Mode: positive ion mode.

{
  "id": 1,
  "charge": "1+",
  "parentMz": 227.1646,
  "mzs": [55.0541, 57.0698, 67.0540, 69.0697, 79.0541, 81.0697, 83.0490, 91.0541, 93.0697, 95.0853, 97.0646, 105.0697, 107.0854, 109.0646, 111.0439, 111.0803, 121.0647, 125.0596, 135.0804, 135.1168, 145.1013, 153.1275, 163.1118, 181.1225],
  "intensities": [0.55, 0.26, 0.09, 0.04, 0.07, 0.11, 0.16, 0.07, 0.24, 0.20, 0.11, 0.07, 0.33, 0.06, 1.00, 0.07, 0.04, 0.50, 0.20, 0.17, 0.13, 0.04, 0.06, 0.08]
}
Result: Ion C13H23O3+, likely [M+H]+ of C13H22O3; structure open. RT = 11.4 min.
Assigned peaks: 181.1225 C11H17O2+ (loss of C2H6O); 163.1118 C11H15O+ (loss of C2H8O2); 153.1275 C10H17O+ (loss of C3H6O2); 145.1013 C11H13+ (loss of C2H10O3); 135.1168 C10H15+ (loss of C3H8O3); 125.0596 C7H9O2+ (loss of C6H14O); 121.0647 C8H9O+ (loss of C5H14O2); 111.0803 C7H11O+ (loss of C6H12O2); 111.0439 C6H7O2+ (loss of C7H16O); 109.0646 C7H9O+ (loss of C6H14O2); 107.0854 C8H11+ (loss of C5H12O3); 105.0697 C8H9+ (loss of C5H14O3); 97.0646 C6H9O+ (loss of C7H14O2); 95.0853 C7H11+ (loss of C6H12O3); 93.0697 C7H9+ (loss of C6H14O3); 91.0541 C7H7+ (loss of C6H16O3); 83.0490 C5H7O+ (loss of C8H16O2); 81.0697 C6H9+ (loss of C7H14O3); 79.0541 C6H7+ (loss of C7H16O3); 69.0697 C5H9+ (loss of C8H14O3); 67.0540 C5H7+ (loss of C8H16O3); 57.0698 C4H9+ (loss of C9H14O3); 55.0541 C4H7+ (loss of C9H16O3)

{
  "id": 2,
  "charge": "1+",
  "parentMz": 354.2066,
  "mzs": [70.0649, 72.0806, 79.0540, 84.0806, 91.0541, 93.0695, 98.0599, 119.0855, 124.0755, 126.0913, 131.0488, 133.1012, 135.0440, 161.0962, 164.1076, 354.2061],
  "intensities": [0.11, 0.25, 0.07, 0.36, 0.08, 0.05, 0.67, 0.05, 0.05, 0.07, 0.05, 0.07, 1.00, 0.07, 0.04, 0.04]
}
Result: The ion is C22H28NO3+. Class: Benzodioxoles. RT = 11.9 min.
Assigned peaks: 354.2061 C22H28NO3+ precursor; 164.1076 C10H14NO+ (loss of C12H14O2); 161.0962 C11H13O+ (loss of C11H15NO2); 135.0440 C8H7O2+; 133.1012 C10H13+; 131.0488 C9H7O+; 126.0913 C7H12NO+; 124.0755 C7H10NO+; 119.0855 C9H11+; 98.0599 C5H8NO+; 93.0695 C7H9+; 91.0541 C7H7+; 84.0806 C5H10N+; 79.0540 C6H7+; 72.0806 C4H10N+; 70.0649 C4H8N+

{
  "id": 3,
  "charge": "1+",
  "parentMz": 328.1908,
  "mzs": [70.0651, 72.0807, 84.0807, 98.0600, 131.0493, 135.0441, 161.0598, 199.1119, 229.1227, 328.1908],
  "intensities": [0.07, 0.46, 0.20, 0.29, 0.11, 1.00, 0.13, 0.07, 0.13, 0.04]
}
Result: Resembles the [M+H]+ spectrum of Pipernonaline (O=C(C=CCCCCC=Cc1ccc2c(c1)OCO2)N1CCCCC1, m/z 342.2064); the precursor differs by -CH2. Likely C20H25NO3, observed as [M+H]+. Suggests one CH2 fewer (demethylated form or lower homolog). Treat the relationship as a lead only. RT = 11.1 min.
Assigned peaks: 328.1908 C20H26NO3+ precursor; 229.1227 C15H17O2+ (loss of C5H9NO); 199.1119 C14H15O+ (loss of C6H11NO2); 161.0598 C10H9O2+ (loss of C10H17NO); 135.0441 C8H7O2+ (loss of C12H19NO); 131.0493 C9H7O+ (loss of C11H19NO2); 98.0600 C5H8NO+; 84.0807 C5H10N+; 72.0807 C4H10N+; 70.0651 C4H8N+

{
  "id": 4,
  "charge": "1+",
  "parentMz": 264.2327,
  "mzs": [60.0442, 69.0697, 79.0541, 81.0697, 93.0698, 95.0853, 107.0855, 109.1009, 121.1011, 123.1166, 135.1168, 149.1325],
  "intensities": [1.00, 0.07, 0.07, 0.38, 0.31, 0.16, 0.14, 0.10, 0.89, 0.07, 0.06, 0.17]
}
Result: The ion is C17H30NO+. Class: Prenol lipids. RT = 12.1 min.
Ranked candidates for C17H29NO [M+H]+: CC(=O)NC1(C)CCC(C(C)=CC=CC(C)C)CC1: 0.16; CC(=O)NC(C)(CCC=C(C)C)C1CC=C(C)CC1 (in silico): 0.06; CC(=O)NC12CCCC(C)(CCC3C1CC3(C)C)C2: 0.04; none of these: 0.74
Assigned peaks: 149.1325 C11H17+ (loss of C6H13NO); 135.1168 C10H15+ (loss of C7H15NO); 123.1166 C9H15+ (loss of C8H15NO); 121.1011 C9H13+ (loss of C8H17NO); 109.1009 C8H13+ (loss of C9H17NO); 107.0855 C8H11+ (loss of C9H19NO); 95.0853 C7H11+ (loss of C10H19NO); 93.0698 C7H9+ (loss of C10H21NO); 81.0697 C6H9+ (loss of C11H21NO); 79.0541 C6H7+ (loss of C11H23NO); 69.0697 C5H9+ (loss of C12H21NO); 60.0442 C2H6NO+

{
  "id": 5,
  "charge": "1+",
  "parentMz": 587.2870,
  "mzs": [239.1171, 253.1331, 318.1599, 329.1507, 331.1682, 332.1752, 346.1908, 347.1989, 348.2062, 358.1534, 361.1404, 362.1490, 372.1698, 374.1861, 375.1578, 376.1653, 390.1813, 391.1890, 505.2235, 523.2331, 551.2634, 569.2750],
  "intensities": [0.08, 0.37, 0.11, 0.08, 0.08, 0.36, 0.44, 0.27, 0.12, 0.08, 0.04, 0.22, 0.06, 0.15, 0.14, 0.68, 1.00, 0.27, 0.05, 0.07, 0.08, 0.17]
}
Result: Ion C33H39N4O6+, likely [M+H]+ of C33H38N4O6; structure open. Class: Tetrapyrroles and derivatives. RT = 11.3 min.
Assigned peaks: 569.2750 C33H37N4O5+ (loss of H2O); 551.2634 C33H35N4O4+ (loss of 2 H2O); 523.2331 C31H31N4O4+ (loss of C2H8O2); 505.2235 C31H29N4O3+ (loss of C2H10O3); 391.1890 C25H27O4+ (loss of C8H12N4O2); 390.1813 C23H24N3O3+ (loss of C10H15NO3); 376.1653 C22H22N3O3+; 375.1578 C24H23O4+; 374.1861 C23H24N3O2+; 372.1698 C23H22N3O2+; 362.1490 C21H20N3O3+; 361.1404 C18H21N2O6+; 358.1534 C22H20N3O2+; 348.2062 C22H26N3O+; 346.1908 C22H24N3O+; 332.1752 C21H22N3O+; 331.1682 C23H23O2+; 318.1599 C20H20N3O+; 253.1331 C16H17N2O+; 239.1171 C15H15N2O+

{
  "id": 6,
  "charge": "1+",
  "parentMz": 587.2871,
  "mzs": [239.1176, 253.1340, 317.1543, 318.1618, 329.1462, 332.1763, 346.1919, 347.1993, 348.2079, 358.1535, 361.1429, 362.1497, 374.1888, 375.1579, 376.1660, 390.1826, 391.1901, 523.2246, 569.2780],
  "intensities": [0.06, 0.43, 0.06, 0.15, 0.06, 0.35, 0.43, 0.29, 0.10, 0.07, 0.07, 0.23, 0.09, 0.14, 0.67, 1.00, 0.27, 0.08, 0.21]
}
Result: Ion C33H39N4O6+, likely [M+H]+ of C33H38N4O6; structure open. RT = 10.9 min.
Assigned peaks: 376.1660 C22H22N3O3+; 375.1579 C24H23O4+; 374.1888 C28H24N+; 362.1497 C21H20N3O3+; 361.1429 C23H21O4+; 358.1535 C22H20N3O2+; 347.1993 C24H27O2+; 346.1919 C22H24N3O+; 332.1763 C21H22N3O+; 329.1462 C13H21N4O6+; 318.1618 C22H22O2+•; 317.1543 C22H21O2+; 253.1340 C16H17N2O+; 239.1176 C15H15N2O+

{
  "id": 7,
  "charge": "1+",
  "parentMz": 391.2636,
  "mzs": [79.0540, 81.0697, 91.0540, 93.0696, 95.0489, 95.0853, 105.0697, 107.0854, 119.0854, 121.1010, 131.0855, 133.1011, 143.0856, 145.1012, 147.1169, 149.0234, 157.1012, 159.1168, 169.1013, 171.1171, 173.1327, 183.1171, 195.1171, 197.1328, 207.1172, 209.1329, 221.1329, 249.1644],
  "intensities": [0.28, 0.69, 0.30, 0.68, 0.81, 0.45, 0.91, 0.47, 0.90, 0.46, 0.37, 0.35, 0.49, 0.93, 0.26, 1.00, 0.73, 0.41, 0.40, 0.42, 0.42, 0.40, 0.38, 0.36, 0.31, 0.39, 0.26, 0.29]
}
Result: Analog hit: Fluoxymesterone | CC1(O)CCC2C3CCC4=CC(=O)CCC4(C)C3(F)C(O)CC21C | [M+H]+ | delta +54.0470 | +C4H6. Likely C24H35FO3, observed as [M+H]+. The link is tentative. RT = 11.2 min.
Assigned peaks: 249.1644 C16H22FO+ (loss of C8H14O2); 133.1011 C10H13+; 131.0855 C10H11+; 121.1010 C9H13+; 119.0854 C9H11+; 107.0854 C8H11+; 105.0697 C8H9+; 95.0853 C7H11+; 93.0696 C7H9+; 91.0540 C7H7+; 81.0697 C6H9+; 79.0540 C6H7+

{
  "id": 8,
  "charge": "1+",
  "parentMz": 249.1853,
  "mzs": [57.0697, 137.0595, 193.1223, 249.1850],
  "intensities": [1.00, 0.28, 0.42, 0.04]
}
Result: The ion is C16H25O2+. RT = 11.8 min.
Assigned peaks: 249.1850 C16H25O2+ precursor; 193.1223 C12H17O2+ (loss of C4H8); 137.0595 C8H9O2+ (loss of C8H16); 57.0697 C4H9+ (loss of C12H16O2)

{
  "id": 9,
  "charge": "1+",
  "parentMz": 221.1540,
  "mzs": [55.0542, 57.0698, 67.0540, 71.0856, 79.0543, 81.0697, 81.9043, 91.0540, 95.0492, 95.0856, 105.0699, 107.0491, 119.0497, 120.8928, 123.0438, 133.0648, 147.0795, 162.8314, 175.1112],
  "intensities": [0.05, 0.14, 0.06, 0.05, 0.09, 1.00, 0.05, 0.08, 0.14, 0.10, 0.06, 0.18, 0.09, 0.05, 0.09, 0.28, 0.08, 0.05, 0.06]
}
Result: Ion C14H21O2+, likely [M+H]+ of C14H20O2; structure open. Class: Organooxygen compounds. RT = 12.1 min.
Ranked candidates for C14H20O2 [M+H]+: 1-(2-ethoxyphenyl)-4-methylpentan-1-one, CCOc1ccccc1C(=O)CCC(C)C: 0.21; 1-(4-ethoxyphenyl)-4-methylpentan-1-one, CCOc1ccc(C(=O)CCC(C)C)cc1: 0.06; none of these: 0.73
Assigned peaks: 175.1112 C12H15O+ (loss of C2H6O); 147.0795 C10H11O+ (loss of C4H10O); 133.0648 C9H9O+ (loss of C5H12O); 123.0438 C7H7O2+ (loss of C7H14); 119.0497 C8H7O+ (loss of C6H14O); 107.0491 C7H7O+ (loss of C7H14O); 105.0699 C8H9+ (loss of C6H12O2); 95.0856 C7H11+ (loss of C7H10O2); 95.0492 C6H7O+ (loss of C8H14O); 91.0540 C7H7+ (loss of C7H14O2); 81.0697 C6H9+ (loss of C8H12O2); 79.0543 C6H7+ (loss of C8H14O2); 71.0856 C5H11+ (loss of C9H10O2); 67.0540 C5H7+ (loss of C9H14O2); 57.0698 C4H9+ (loss of C10H12O2); 55.0542 C4H7+ (loss of C10H14O2)

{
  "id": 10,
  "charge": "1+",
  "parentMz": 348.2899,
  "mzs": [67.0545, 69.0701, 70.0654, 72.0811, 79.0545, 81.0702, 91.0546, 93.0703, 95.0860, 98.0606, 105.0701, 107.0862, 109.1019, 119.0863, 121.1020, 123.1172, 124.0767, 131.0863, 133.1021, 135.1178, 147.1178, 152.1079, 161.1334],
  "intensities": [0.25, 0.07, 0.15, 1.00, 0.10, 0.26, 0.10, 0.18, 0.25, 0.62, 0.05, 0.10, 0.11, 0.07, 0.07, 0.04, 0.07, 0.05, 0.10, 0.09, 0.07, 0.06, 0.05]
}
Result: The ion is C22H38NO2+. RT = 11.8 min.
Assigned peaks: 131.0863 C10H11+; 123.1172 C9H15+; 121.1020 C9H13+; 119.0863 C9H11+; 109.1019 C8H13+; 107.0862 C8H11+; 105.0701 C8H9+; 98.0606 C5H8NO+; 95.0860 C7H11+; 93.0703 C7H9+; 91.0546 C7H7+; 81.0702 C6H9+; 79.0545 C6H7+; 72.0811 C4H10N+; 70.0654 C4H8N+; 69.0701 C5H9+; 67.0545 C5H7+

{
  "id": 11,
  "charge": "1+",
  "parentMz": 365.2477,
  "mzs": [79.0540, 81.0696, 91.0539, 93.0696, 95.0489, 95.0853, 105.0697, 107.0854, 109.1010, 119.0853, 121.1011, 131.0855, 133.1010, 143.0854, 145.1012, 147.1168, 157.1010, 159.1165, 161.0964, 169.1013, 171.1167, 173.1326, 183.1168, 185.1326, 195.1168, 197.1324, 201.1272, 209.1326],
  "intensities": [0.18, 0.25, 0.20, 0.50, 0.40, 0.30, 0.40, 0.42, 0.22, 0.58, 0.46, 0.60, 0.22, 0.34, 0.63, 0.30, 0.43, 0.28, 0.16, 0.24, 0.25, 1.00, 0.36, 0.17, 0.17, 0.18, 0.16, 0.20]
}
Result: The ion is C25H33O2+. RT = 10.8 min.
Assigned peaks: 209.1326 C16H17+ (loss of C9H16O2); 201.1272 C14H17O+ (loss of C11H16O); 197.1324 C15H17+ (loss of C10H16O2); 195.1168 C15H15+ (loss of C10H18O2); 185.1326 C14H17+ (loss of C11H16O2); 183.1168 C14H15+ (loss of C11H18O2); 173.1326 C13H17+ (loss of C12H16O2); 171.1167 C13H15+ (loss of C12H18O2); 169.1013 C13H13+ (loss of C12H20O2); 161.0964 C11H13O+; 159.1165 C12H15+; 157.1010 C12H13+; 147.1168 C11H15+; 145.1012 C11H13+; 143.0854 C11H11+; 133.1010 C10H13+; 131.0855 C10H11+; 121.1011 C9H13+; 119.0853 C9H11+; 109.1010 C8H13+; 107.0854 C8H11+; 105.0697 C8H9+; 95.0853 C7H11+; 95.0489 C6H7O+; 93.0696 C7H9+; 91.0539 C7H7+; 81.0696 C6H9+; 79.0540 C6H7+

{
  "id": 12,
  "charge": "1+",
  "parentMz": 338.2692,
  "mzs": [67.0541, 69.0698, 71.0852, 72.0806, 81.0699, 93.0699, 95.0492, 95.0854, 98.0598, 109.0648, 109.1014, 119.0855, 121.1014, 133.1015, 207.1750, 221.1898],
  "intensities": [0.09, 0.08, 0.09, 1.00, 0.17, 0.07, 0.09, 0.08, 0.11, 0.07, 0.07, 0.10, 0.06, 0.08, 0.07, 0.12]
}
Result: The ion is C20H36NO3+. RT = 11.1 min.
Assigned peaks: 221.1898 C15H25O+ (loss of C5H11NO2); 207.1750 C14H23O+ (loss of C6H13NO2); 133.1015 C10H13+; 121.1014 C9H13+; 119.0855 C9H11+; 109.1014 C8H13+; 109.0648 C7H9O+; 98.0598 C5H8NO+; 95.0854 C7H11+; 95.0492 C6H7O+; 93.0699 C7H9+; 81.0699 C6H9+; 72.0806 C4H10N+; 71.0852 C5H11+; 69.0698 C5H9+; 67.0541 C5H7+

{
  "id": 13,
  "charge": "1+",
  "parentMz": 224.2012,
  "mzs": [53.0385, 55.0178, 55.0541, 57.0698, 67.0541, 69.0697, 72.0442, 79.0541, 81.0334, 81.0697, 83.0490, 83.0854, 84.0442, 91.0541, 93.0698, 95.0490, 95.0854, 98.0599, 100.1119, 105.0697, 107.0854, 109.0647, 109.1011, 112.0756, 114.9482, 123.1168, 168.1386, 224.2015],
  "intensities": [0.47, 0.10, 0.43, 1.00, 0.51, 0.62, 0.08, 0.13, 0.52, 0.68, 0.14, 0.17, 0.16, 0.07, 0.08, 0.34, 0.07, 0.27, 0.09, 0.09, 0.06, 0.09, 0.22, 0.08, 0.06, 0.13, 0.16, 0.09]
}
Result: [M+H]+ of Pellitorine (C14H25NO); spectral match. CCCCCC=CC=CC(=O)NCC(C)C. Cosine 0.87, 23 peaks. RT = 11.2 min.
Assigned peaks: 224.2015 C14H26NO+ precursor; 168.1386 C10H18NO+ (loss of C4H8); 123.1168 C9H15+ (*C=CC=CCCCCC); 109.1011 C8H13+ (loss of C6H13NO); 109.0647 C7H9O+ (loss of C7H17N); 98.0599 C5H8NO+ (loss of C9H18); 95.0490 C6H7O+ (loss of C8H19N); 93.0698 C7H9+ (loss of C7H17NO); 84.0442 C4H6NO+ (loss of C10H20); 83.0854 C6H11+ (loss of C8H15NO); 83.0490 C5H7O+ (loss of C9H19N); 81.0697 C6H9+ (loss of C8H17NO); 81.0334 C5H5O+ (loss of C9H21N); 79.0541 C6H7+ (loss of C8H19NO); 69.0697 C5H9+ (loss of C9H17NO); 67.0541 C5H7+ (loss of C9H19NO); 57.0698 C4H9+ (loss of C10H17NO); 55.0541 C4H7+ (loss of C10H19NO); 55.0178 C3H3O+ (loss of C11H23N); 53.0385 C4H5+ (loss of C10H21NO)

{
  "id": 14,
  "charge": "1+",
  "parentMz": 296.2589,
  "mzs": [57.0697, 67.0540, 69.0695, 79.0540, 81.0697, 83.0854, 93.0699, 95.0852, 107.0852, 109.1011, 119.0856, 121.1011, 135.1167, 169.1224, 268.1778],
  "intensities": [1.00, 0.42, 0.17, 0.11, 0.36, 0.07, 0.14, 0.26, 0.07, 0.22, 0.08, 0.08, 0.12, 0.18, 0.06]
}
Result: The ion is C18H34NO2+. RT = 11.7 min.
Assigned peaks: 169.1224 C10H17O2+ (loss of C8H17N); 135.1167 C10H15+ (loss of C8H19NO2); 121.1011 C9H13+ (loss of C9H21NO2); 119.0856 C9H11+ (loss of C9H23NO2); 109.1011 C8H13+ (loss of C10H21NO2); 107.0852 C8H11+ (loss of C10H23NO2); 95.0852 C7H11+; 93.0699 C7H9+; 83.0854 C6H11+; 81.0697 C6H9+; 79.0540 C6H7+; 69.0695 C5H9+; 67.0540 C5H7+; 57.0697 C4H9+

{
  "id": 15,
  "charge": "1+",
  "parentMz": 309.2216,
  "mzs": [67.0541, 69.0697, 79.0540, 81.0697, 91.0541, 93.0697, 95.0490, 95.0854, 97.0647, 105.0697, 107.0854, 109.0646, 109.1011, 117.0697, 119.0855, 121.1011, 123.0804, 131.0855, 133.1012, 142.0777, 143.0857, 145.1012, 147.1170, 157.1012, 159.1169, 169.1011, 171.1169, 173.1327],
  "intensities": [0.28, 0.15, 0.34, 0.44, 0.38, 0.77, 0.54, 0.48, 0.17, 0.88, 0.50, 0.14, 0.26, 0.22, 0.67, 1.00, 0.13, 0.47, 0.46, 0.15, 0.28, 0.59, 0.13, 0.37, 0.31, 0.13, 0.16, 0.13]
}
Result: The ion is C22H29O+. RT = 11.5 min.
Assigned peaks: 173.1327 C13H17+ (loss of C9H12O); 171.1169 C13H15+ (loss of C9H14O); 169.1011 C13H13+ (loss of C9H16O); 159.1169 C12H15+ (loss of C10H14O); 157.1012 C12H13+ (loss of C10H16O); 147.1170 C11H15+ (loss of C11H14O); 145.1012 C11H13+ (loss of C11H16O); 143.0857 C11H11+ (loss of C11H18O); 142.0777 C11H10+•; 133.1012 C10H13+ (loss of C12H16O); 131.0855 C10H11+ (loss of C12H18O); 123.0804 C8H11O+ (loss of C14H18); 121.1011 C9H13+ (loss of C13H16O); 119.0855 C9H11+ (loss of C13H18O); 117.0697 C9H9+ (loss of C13H20O); 109.1011 C8H13+; 109.0646 C7H9O+; 107.0854 C8H11+; 105.0697 C8H9+; 97.0647 C6H9O+; 95.0854 C7H11+; 95.0490 C6H7O+; 93.0697 C7H9+; 91.0541 C7H7+; 81.0697 C6H9+; 79.0540 C6H7+; 69.0697 C5H9+; 67.0541 C5H7+

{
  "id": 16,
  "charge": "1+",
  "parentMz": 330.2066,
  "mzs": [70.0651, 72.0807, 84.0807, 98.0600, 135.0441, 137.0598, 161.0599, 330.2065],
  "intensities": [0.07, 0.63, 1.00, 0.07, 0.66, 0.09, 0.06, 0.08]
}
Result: Ion C20H28NO3+, likely [M+H]+ of C20H27NO3; structure open. Class: Benzodioxoles. RT = 11.5 min.
Ranked candidates for C20H27NO3 [M+H]+: Piperamide-C9:1, O=C(CCCCCCC=Cc1ccc2c(c1)OCO2)N1CCCC1: 0.50; none of these: 0.50
Assigned peaks: 330.2065 C20H28NO3+ precursor; 161.0599 C10H9O2+ (loss of C10H19NO); 137.0598 C8H9O2+ (loss of C12H19NO); 135.0441 C8H7O2+ (loss of C12H21NO); 98.0600 C5H8NO+; 84.0807 C5H10N+; 72.0807 C4H10N+; 70.0651 C4H8N+

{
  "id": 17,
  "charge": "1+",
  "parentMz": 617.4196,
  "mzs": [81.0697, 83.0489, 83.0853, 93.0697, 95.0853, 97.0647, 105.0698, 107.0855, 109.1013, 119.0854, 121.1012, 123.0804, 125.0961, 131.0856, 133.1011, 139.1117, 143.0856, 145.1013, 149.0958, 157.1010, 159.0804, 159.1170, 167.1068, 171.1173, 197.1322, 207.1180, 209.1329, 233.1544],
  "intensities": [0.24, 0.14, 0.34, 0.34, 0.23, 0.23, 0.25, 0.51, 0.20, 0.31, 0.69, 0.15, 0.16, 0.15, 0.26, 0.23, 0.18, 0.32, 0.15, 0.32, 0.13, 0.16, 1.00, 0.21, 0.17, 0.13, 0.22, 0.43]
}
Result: Ion C40H57O5+, likely [M+H]+ of C40H56O5; structure open. RT = 11.7 min.
Assigned peaks: 209.1329 C16H17+; 197.1322 C15H17+; 171.1173 C13H15+; 167.1068 C10H15O2+; 159.1170 C12H15+; 159.0804 C11H11O+; 157.1010 C12H13+; 149.0958 C10H13O+; 145.1013 C11H13+; 143.0856 C11H11+; 139.1117 C9H15O+; 133.1011 C10H13+; 131.0856 C10H11+; 125.0961 C8H13O+; 123.0804 C8H11O+; 121.1012 C9H13+; 119.0854 C9H11+; 109.1013 C8H13+; 107.0855 C8H11+; 105.0698 C8H9+; 97.0647 C6H9O+; 95.0853 C7H11+; 93.0697 C7H9+; 83.0853 C6H11+; 83.0489 C5H7O+; 81.0697 C6H9+

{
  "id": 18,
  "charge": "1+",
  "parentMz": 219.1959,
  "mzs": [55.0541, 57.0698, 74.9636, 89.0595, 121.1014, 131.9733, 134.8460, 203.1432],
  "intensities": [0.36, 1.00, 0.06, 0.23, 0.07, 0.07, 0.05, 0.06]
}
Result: Ion C12H27O3+, likely [M+H]+ of C12H26O3; structure open. Class: Organooxygen compounds. RT = 10.9 min.
Ranked candidates for C12H26O3 [M+H]+: 1-[2-(2-butoxyethoxy)ethoxy]butane, CCCCOCCOCCOCCCC: 0.16; 2-(2-octoxyethoxy)ethanol, CCCCCCCCOCCOCCO: 0.03; none of these: 0.81
Assigned peaks: 121.1014 C9H13+ (loss of C3H14O3); 57.0698 C4H9+ (loss of C8H18O3); 55.0541 C4H7+ (loss of C8H20O3)

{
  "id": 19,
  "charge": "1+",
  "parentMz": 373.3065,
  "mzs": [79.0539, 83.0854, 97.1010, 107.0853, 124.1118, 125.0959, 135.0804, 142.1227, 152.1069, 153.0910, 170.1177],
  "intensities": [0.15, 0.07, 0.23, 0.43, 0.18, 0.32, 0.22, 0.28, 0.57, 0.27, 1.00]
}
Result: Best formula C20H40N2O4 as [M+H]+; not identified further. RT = 12.0 min.
Assigned peaks: 170.1177 C9H16NO2+; 153.0910 C9H13O2+; 152.1069 C9H14NO+; 142.1227 C8H16NO+; 135.0804 C9H11O+; 125.0959 C8H13O+; 124.1118 C8H14N+; 107.0853 C8H11+; 97.1010 C7H13+; 83.0854 C6H11+; 79.0539 C6H7+

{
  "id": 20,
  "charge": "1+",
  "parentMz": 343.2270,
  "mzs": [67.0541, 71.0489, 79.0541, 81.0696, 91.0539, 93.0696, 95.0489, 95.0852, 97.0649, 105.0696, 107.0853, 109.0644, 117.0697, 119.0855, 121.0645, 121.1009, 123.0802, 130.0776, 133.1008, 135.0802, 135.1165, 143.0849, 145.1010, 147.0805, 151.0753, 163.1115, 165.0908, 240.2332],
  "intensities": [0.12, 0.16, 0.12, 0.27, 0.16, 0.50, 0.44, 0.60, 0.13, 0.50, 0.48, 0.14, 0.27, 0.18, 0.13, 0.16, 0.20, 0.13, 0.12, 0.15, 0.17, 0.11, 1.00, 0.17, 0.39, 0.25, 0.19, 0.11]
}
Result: The ion is C22H31O3+. RT = 10.9 min.
Assigned peaks: 165.0908 C10H13O2+ (loss of C12H18O); 163.1115 C11H15O+ (loss of C11H16O2); 151.0753 C9H11O2+ (loss of C13H20O); 147.0805 C10H11O+ (loss of C12H20O2); 145.1010 C11H13+ (loss of C11H18O3); 143.0849 C11H11+; 135.1165 C10H15+; 135.0802 C9H11O+; 133.1008 C10H13+; 130.0776 C10H10+•; 123.0802 C8H11O+; 121.1009 C9H13+; 121.0645 C8H9O+; 119.0855 C9H11+; 117.0697 C9H9+; 109.0644 C7H9O+; 107.0853 C8H11+; 105.0696 C8H9+; 97.0649 C6H9O+; 95.0852 C7H11+; 95.0489 C6H7O+; 93.0696 C7H9+; 91.0539 C7H7+; 81.0696 C6H9+; 79.0541 C6H7+; 71.0489 C4H7O+; 67.0541 C5H7+

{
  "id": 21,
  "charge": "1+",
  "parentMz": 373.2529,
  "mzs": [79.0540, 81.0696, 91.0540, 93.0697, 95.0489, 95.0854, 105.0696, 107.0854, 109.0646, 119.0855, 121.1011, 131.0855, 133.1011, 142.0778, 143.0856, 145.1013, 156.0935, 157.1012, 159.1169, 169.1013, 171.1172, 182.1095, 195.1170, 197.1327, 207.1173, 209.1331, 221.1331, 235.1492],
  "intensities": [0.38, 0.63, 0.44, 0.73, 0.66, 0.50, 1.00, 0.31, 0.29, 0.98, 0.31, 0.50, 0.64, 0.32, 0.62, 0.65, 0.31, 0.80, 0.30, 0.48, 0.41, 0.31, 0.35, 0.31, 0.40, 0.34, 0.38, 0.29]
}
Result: Formula only (level 4): ion C27H33O+; adduct uncertain. RT = 11.3 min.
Assigned peaks: 221.1331 C17H17+ (loss of C10H16O); 209.1331 C16H17+ (loss of C11H16O); 207.1173 C16H15+ (loss of C11H18O); 197.1327 C15H17+ (loss of C12H16O); 195.1170 C15H15+ (loss of C12H18O); 182.1095 C14H14+•; 171.1172 C13H15+; 169.1013 C13H13+; 159.1169 C12H15+; 157.1012 C12H13+; 156.0935 C12H12+•; 145.1013 C11H13+; 143.0856 C11H11+; 142.0778 C11H10+•; 133.1011 C10H13+; 131.0855 C10H11+; 121.1011 C9H13+; 119.0855 C9H11+; 109.0646 C7H9O+; 107.0854 C8H11+; 105.0696 C8H9+; 95.0854 C7H11+; 95.0489 C6H7O+; 93.0697 C7H9+; 91.0540 C7H7+; 81.0696 C6H9+; 79.0540 C6H7+

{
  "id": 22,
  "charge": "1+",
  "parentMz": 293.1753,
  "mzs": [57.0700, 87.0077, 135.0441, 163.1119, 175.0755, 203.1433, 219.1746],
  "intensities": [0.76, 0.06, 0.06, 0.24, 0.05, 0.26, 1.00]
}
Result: Ion C17H25O4+, likely [M+H]+ of C17H24O4; structure open. RT = 11.1 min.
Ranked candidates for C17H24O4 [M+H]+: 3-(3,5-ditert-butyl-4-hydroxyphenyl)-2-oxopropanoic acid, CC(C)(C)c1cc(CC(=O)C(=O)O)cc(C(C)(C)C)c1O: 0.48; none of these: 0.52
Assigned peaks: 219.1746 C15H23O+ (loss of C2H2O3); 203.1433 C14H19O+ (loss of C3H6O3); 175.0755 C11H11O2+ (loss of C6H14O2); 163.1119 C11H15O+ (loss of C6H10O3); 135.0441 C8H7O2+ (loss of C9H18O2); 87.0077 C3H3O3+; 57.0700 C4H9+

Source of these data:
Source: Piper
Instrument: Orbitrap ID-X
Study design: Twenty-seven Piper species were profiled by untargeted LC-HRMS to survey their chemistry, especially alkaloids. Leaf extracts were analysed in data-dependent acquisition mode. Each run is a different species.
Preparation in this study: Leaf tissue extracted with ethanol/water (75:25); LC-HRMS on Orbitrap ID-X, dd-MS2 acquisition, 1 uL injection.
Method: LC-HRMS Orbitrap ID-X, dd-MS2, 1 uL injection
Material: leaf
Extract: ethanol/water 75:25
Dataset: Piper Plants LC-HRMS Screening
MassIVE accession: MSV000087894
